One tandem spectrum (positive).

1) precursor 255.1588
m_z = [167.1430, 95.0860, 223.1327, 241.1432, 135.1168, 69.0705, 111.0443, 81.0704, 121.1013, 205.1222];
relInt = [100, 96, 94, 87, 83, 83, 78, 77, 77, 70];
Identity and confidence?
The ion is C14H23O4+. May be an in-source fragment. Elutes at 528 s.
Peak formulas, by exact mass: 69.0705 = C5H9+; 81.0704 = C6H9+; 95.0860 = C7H11+; 111.0443 = C6H7O2+; 121.1013 = C9H13+; 135.1168 = C10H15+; 167.1430 = C11H19O+ (C3H4O3 lost); 205.1222 = C13H17O2+ (CH6O2 lost); 223.1327 = C13H19O3+ (CH4O lost); 241.1432 = C13H21O4+ (CH2 lost)

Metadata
Source given for the study: environmental samples
Instrument: QExactive+
Study design: Interlaboratory ring trial of non-targeted LC-MS/MS of dissolved organic matter (DOM). Seawater DOM extract was mixed with different amounts of Synechococcus algal extract and spiked with standards, and this data set comes from one laboratory. The design supports comparing sample types with differing algal extract proportions.
Material: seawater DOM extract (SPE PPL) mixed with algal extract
Treatment: DOM plus high algal extract (45 ug)
Dataset: DOM LCMS Interlab Ring Trial - Lab 9
Tags: Interlab DOM LCMS ring trial
